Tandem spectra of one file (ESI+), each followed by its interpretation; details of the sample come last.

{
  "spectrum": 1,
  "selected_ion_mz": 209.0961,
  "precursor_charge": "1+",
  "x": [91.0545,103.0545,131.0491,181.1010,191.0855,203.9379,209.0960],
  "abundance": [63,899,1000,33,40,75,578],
  "assignment": ["C7H7+","C8H7+","C9H7O+ (C6H6 lost)","","C15H11+ (H2O lost)","","C15H13O+ (precursor)"]
}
C15H13O+; most likely C15H12O as [M+H]+. No structure assigned. Retention 152 s.
Structure candidates for C15H12O [M+H]+, most likely first: Chalcone, O=C(C=Cc1ccccc1)c1ccccc1 0.09; 3,3-diphenylprop-1-en-1-one, O=C=CC(c1ccccc1)c1ccccc1 0.08; not listed 0.83

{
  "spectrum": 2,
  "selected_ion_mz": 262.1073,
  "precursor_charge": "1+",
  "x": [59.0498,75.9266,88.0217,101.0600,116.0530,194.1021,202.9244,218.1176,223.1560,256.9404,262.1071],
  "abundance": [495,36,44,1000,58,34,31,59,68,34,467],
  "assignment": ["C3H7O+","","","C5H9O2+","","","","C13H16NO2+ (CO2 lost)","","","C14H16NO4+ (precursor)"]
}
Ion formula C14H16NO4+; adduct and structure open. Likely class: Indoles and derivatives. Retention 158 s.

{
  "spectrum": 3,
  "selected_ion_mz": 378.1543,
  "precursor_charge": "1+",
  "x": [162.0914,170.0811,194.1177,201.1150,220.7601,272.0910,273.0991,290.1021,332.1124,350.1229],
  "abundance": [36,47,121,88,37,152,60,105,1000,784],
  "assignment": ["","C8H12NO3+","C11H16NO2+","","","C15H14NO4+","","C15H16NO5+ (C4H8O2 lost)","C17H18NO6+ (C2H6O lost)","C17H20NO7+ (C2H4 lost)"]
}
Best ion formula, uncertain: C19H24NO7+. Retention 158 s.

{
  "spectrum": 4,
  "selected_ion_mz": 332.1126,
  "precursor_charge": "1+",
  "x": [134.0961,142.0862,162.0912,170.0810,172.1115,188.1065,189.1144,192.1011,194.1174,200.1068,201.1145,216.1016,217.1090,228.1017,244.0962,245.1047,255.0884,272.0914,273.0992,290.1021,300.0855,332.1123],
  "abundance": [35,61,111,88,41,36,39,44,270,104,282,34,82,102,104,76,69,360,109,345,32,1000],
  "assignment": ["C9H12N+","C7H12NO2+","C10H12NO+","C8H12NO3+","C12H14N+","C12H14NO+","C12H15NO+•","C11H14NO2+","","C13H14NO+","C13H15NO+•","C13H14NO2+","C13H15NO2+•","C14H14NO2+","C14H14NO3+ (C3H4O3 lost)","C14H15NO3+•","C15H13NO3+•","C15H14NO4+ (C2H4O2 lost)","C15H15NO4+•","C15H16NO5+ (C2H2O lost)","","C17H18NO6+ (precursor)"]
}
Best ion formula, uncertain: C17H18NO6+. Retention 158 s.

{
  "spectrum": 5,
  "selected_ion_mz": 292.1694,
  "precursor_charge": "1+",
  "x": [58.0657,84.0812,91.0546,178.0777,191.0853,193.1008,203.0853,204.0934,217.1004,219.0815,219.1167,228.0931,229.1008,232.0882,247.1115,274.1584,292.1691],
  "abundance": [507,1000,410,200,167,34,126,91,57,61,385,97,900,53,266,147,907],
  "assignment": ["C3H8N+","C5H10N+","C7H7+","C14H10+•","C15H11+","","C16H11+ (C4H11NO lost)","","C17H13+ (C3H9NO lost)","C16H11O+ (C4H11N lost)","C17H15+ (C3H7NO lost)","","C18H13+ (C2H9NO lost)","","C18H15O+ (C2H7N lost)","C20H20N+ (H2O lost)","C20H22NO+ (precursor)"]
}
C20H22NO+; most likely C20H21NO as [M+H]+. No structure assigned. Likely class: Dibenzocycloheptenes. Retention 159 s.
Structure candidates for C20H21NO [M+H]+, most likely first: CN(C)CCC=C1c2ccccc2C2OC2c2ccccc21 0.24; CN(C)CCC=C1c2ccccc2CC(=O)c2ccccc21 (in silico) 0.14; not listed 0.62

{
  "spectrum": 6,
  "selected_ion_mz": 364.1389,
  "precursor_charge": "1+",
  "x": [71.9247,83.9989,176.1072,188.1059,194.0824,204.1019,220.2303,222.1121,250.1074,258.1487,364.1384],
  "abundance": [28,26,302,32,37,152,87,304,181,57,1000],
  "assignment": ["","","C11H14NO+","","","C12H14NO2+","","C12H16NO3+","C13H16NO4+","C16H20NO2+","C18H22NO7+ (precursor)"]
}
Ion formula C18H22NO7+; adduct and structure open. Retention 168 s.

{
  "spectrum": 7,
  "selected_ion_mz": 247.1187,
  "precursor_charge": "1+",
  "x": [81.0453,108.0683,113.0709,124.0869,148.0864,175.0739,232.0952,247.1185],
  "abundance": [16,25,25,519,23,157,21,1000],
  "assignment": ["","","C5H9N2O+","C6H10N3+","C8H10N3+ (C4H5NO2 lost)","C9H9N3O+•","","C12H15N4O2+ (precursor)"]
}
The ion is best explained as C12H15N4O2+. Retention 181 s.

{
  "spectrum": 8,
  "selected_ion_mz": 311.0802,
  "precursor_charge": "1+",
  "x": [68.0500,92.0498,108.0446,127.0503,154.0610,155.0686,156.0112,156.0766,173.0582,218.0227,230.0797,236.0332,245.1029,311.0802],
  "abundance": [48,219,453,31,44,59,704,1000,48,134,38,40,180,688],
  "assignment": ["C4H6N+","C6H6N+","C6H6NO+","C5H7N2O2+","C6H8N3O2+","","C6H6NO2S+","C6H10N3O2+","","C6H8N3O4S+ (C6H7N lost)","","","C12H13N4O2+ (H2O2S lost)","C12H15N4O4S+ (precursor)"]
}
[M+H]+, C12H14N4O4S, c1cc(N)ccc1S(=O)(=O)Nc1cc(OC)nc(OC)n1, Sulfadimethoxine [level 2] The spectrum does not separate it from Sulfadoxine (COc1ncnc(NS(=O)(=O)c2ccc(N)cc2)c1OC). Belongs to Benzene and substituted derivatives. Retention 182 s.

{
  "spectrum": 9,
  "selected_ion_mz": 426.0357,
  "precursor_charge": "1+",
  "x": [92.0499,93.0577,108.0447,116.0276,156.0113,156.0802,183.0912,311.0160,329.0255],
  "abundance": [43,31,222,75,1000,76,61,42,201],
  "assignment": ["C6H6N+","","C6H6NO+","C3H6N3S+","C6H6NO2S+","C11H10N+","","C12H11N2O4S2+","C10H11N5O4S2+•"]
}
C15H16N5O4S3+; most likely C15H15N5O4S3 as [M+H]+. No structure assigned. Likely class: Benzene and substituted derivatives. Retention 191 s.
Structure candidates for C15H15N5O4S3 [M+H]+, most likely first: Cc1nnc(NS(=O)(=O)c2ccc(NS(=O)(=O)c3ccc(N)cc3)cc2)s1 (in silico) 0.22; not listed 0.78

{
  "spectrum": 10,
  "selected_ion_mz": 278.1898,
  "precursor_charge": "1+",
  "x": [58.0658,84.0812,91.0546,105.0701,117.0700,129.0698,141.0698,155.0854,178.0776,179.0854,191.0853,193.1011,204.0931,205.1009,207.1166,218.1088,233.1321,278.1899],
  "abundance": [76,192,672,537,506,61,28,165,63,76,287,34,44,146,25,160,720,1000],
  "assignment": ["C3H8N+ dimethyliminium","C5H10N+","C7H7+ benzyl/tropylium","C8H9+","C9H9+","C10H9+","C11H9+","C12H11+","","C14H11+ (C6H13N lost)","C15H11+ (C5H13N lost)","C15H13+ (C5H11N lost)","","C16H13+ from *C=C1c2ccccc2CCc2ccccc21","C16H15+ from *C=C1c2ccccc2CCc2ccccc21","C17H14+•","C18H17+ (C2H7N lost)","C20H24N+ (precursor)"]
}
C20H23N, seen as [M+H]+. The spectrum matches Amitriptyline, CN(C)CCC=C1c2ccccc2CCc2ccccc21 (MSI level 2). Compound class: Benzenoids / Dibenzocycloheptenes. Retention 193 s.

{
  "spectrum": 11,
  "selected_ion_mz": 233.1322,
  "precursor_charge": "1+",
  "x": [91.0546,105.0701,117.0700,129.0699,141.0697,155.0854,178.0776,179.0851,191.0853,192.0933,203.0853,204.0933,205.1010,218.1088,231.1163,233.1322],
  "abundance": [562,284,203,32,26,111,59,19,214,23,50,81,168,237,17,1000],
  "assignment": ["C7H7+","C8H9+","C9H9+","C10H9+","C11H9+ (C7H8 lost)","C12H11+ (C6H6 lost)","C14H10+•","","C15H11+ (C3H6 lost)","","C16H11+ (C2H6 lost)","C16H12+•","C16H13+ (C2H4 lost)","C17H14+•","","C18H17+ (precursor)"]
}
Ion formula C18H17+; adduct and structure open. Retention 193 s.

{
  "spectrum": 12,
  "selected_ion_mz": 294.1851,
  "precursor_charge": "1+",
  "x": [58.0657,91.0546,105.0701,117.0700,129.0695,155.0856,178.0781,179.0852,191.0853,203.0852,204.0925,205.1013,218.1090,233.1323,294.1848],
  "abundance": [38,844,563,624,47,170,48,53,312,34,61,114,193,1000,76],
  "assignment": ["","C7H7+","C8H9+","C9H9+","C10H9+","C12H11+","","C14H11+","C15H11+","","","C16H13+ (C4H11NO lost)","C17H14+•","C18H17+ (C2H7NO lost)","C20H24NO+ (precursor)"]
}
Ion formula C20H24NO+; adduct and structure open. Likely class: Dibenzocycloheptenes. Retention 203 s.

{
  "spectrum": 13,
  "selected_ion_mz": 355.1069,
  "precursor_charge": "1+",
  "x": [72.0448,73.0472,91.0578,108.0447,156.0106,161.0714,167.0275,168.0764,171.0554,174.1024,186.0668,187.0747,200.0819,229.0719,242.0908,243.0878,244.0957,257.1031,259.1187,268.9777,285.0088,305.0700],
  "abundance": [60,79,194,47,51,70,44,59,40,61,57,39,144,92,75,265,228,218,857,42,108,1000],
  "assignment": ["C3H6NO+","","C4H11S+","C6H6NO+","","C9H9N2O+","C7H7N2OS+","C7H10N3O2+","","C10H12N3+","C10H8N3O+","","C11H10N3O+","C11H9N4O2+","","C12H11N4O2+","C12H12N4O2+•","C13H13N4O2+ (CH6O3S lost)","C13H15N4O2+ (CH4O3S lost)","","","C13H13N4O3S+ (CH6O2 lost)"]
}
C14H19N4O5S+; most likely C14H18N4O5S as [M+H]+. No structure assigned. Retention 206 s.

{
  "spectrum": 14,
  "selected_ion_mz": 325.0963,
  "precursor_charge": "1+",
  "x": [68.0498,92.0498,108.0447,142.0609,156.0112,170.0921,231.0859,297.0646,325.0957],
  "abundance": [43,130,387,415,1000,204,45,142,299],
  "assignment": ["C4H6N+","C6H6N+","C6H6NO+","C5H8N3O2+","C6H6NO2S+","C7H12N3O2+","","","C13H17N4O4S+ (precursor)"]
}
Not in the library, but it fragments like sulfacytine (CCn1ccc(NS(=O)(=O)c2ccc(N)cc2)nc1=O) offset by +30.0106 = +CH2O. 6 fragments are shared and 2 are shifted. So [M+H]+ of C13H16N4O4S. The formula is firmer than the structure. Retention 207 s.

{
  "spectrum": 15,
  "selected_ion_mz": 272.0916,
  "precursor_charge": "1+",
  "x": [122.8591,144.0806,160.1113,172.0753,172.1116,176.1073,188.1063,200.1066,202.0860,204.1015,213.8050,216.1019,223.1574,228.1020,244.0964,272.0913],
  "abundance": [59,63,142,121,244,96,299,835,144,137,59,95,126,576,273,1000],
  "assignment": ["","C10H10N+","","C11H10NO+","C12H14N+ (C3O4 lost)","","C12H14NO+ (C3O3 lost)","C13H14NO+ (C2O3 lost)","C12H12NO2+ (C3H2O2 lost)","","","C13H14NO2+ (C2O2 lost)","","C14H14NO2+ (CO2 lost)","C14H14NO3+ (CO lost)","C15H14NO4+ (precursor)"]
}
Ion formula C15H14NO4+; adduct and structure open. Retention 211 s.

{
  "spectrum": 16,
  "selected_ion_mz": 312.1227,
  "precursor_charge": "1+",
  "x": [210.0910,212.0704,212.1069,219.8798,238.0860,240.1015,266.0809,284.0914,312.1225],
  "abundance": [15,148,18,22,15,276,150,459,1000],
  "assignment": ["","C13H10NO2+","","","","C15H14NO2+ (C3H4O2 lost)","C16H12NO3+ (C2H6O lost)","C16H14NO4+ (C2H4 lost)","C18H18NO4+ (precursor)"]
}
Ion formula C18H18NO4+; adduct and structure open. Retention 218 s.

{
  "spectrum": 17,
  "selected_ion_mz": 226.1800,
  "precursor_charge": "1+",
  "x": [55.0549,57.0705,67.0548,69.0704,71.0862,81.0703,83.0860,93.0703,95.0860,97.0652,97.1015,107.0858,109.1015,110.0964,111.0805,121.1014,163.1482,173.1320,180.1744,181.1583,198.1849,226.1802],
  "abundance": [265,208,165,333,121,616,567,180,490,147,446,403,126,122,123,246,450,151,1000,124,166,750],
  "assignment": ["C4H7+","C4H9+","C5H7+","C5H9+","C5H11+","C6H9+","C6H11+","C7H9+","C7H11+","C6H9O+","C7H13+","C8H11+","C8H13+","C7H12N+","C7H11O+","C9H13+","C12H19+ (CH5NO2 lost)","","C12H22N+ (CH2O2 lost)","C12H21O+ (CH3NO lost)","","C13H24NO2+ (precursor)"]
}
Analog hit: FA 13:1;O2 | [M+H-H2O]+ | delta -0.9840 | +HN -O. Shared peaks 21, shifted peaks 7. Ion formula C13H24NO2+. Probably O replaced by NH (such as acid to amide); the site is not known. The link is tentative. Retention 224 s.

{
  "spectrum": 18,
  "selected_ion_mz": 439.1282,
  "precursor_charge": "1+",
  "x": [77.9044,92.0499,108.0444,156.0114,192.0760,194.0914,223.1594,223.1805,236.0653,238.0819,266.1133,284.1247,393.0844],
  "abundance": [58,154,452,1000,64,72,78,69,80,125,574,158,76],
  "assignment": ["","C6H6N+","C6H6NO+","C6H6NO2S+","C9H10N3O2+","","","","","C10H12N3O4+","C12H16N3O4+","C12H18N3O5+",""]
}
C18H23N4O7S+; most likely C18H22N4O7S as [M+H]+. No structure assigned. Likely class: Benzene and substituted derivatives. Retention 238 s.

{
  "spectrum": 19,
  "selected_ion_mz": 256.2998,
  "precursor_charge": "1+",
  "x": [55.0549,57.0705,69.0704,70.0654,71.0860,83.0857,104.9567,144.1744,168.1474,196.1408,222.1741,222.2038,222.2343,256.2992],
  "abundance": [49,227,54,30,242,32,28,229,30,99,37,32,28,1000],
  "assignment": ["C4H7+","C4H9+","C5H9+","","C5H11+","C6H11+","","C9H22N+","","","","","","C17H38N+ (precursor)"]
}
Ion formula C17H38N+; adduct and structure open. Likely class: Organonitrogen compounds. Retention 247 s.

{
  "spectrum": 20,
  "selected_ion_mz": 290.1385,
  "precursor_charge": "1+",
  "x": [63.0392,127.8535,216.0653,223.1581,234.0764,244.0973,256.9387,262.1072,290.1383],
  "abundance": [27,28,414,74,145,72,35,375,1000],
  "assignment": ["","","C12H10NO3+ (C4H10O lost)","","C12H12NO4+ (C4H8 lost)","C14H14NO3+ (C2H6O lost)","","C14H16NO4+ (C2H4 lost)","C16H20NO4+ (precursor)"]
}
C16H20NO4+; most likely C16H19NO4 as [M+H]+. No structure assigned. Retention 249 s.

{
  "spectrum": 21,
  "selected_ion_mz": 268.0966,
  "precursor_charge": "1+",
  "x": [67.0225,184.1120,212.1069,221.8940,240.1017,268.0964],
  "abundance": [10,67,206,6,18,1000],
  "assignment": ["","C13H14N+ (C3O3 lost)","C14H14NO+ (C2O2 lost)","","C15H14NO2+ (CO lost)","C16H14NO3+ (precursor)"]
}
Ion formula C16H14NO3+; adduct and structure open. Likely class: Coumarins and derivatives. Retention 257 s.

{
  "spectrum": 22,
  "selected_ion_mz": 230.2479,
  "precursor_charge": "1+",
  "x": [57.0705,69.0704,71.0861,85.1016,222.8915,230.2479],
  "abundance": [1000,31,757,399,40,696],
  "assignment": ["C4H9+","","C5H11+","C6H13+","","C14H32NO+ (precursor)"]
}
Ion formula C14H32NO+; adduct and structure open. Retention 260 s.

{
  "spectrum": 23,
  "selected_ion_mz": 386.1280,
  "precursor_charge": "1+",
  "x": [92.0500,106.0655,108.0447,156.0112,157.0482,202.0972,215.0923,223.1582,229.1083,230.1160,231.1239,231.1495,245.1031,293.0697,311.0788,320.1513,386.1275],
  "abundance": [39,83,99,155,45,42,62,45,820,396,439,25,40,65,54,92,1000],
  "assignment": ["C6H6N+","C7H8N+","C6H6NO+","C6H6NO2S+","","C11H12N3O+","C11H11N4O+","","C12H13N4O+","C12H14N4O+•","C12H15N4O+","","","C12H13N4O3S+ (C6H7N lost)","","","C18H20N5O3S+ (precursor)"]
}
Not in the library, but it fragments like Sulfapyrazole (Cc1cc(NS(=O)(=O)c2ccc(N)cc2)n(-c2ccccc2)n1) offset by +57.0215 = +C2H3NO. 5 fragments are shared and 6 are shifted. Likely C18H19N5O3S, observed as [M+H]+. The link is tentative. Retention 274 s.

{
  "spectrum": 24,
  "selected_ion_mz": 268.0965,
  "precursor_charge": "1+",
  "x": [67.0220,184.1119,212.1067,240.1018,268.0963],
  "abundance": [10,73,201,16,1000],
  "assignment": ["","C13H14N+ (C3O3 lost)","C14H14NO+ (C2O2 lost)","C15H14NO2+ (CO lost)","C16H14NO3+ (precursor)"]
}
Ion formula C16H14NO3+; adduct and structure open. Likely class: Coumarins and derivatives. Retention 284 s.
Structure candidates, most likely first: Coumarin 343, O=C(O)c1cc2cc3c4c(c2oc1=O)CCCN4CCC3 as [M+H-H2O]+ 0.30; Cc1cc(=O)oc2c1c(=O)n1c3c(cccc23)CCC1 as [M+H]+ 0.04; not listed 0.66

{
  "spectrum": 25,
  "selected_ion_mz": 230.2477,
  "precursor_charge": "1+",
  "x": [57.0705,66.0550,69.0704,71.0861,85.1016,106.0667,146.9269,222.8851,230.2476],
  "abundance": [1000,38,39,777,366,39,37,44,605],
  "assignment": ["C4H9+","","","C5H11+","C6H13+","","","","C14H32NO+ (precursor)"]
}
Ion formula C14H32NO+; adduct and structure open. Retention 297 s.

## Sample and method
Acquired on: Q Exactive HF
Run type: pooled QC
Project: Pseudomonas donghuensis - fungistatic metabolite - Kinetic profile
Repository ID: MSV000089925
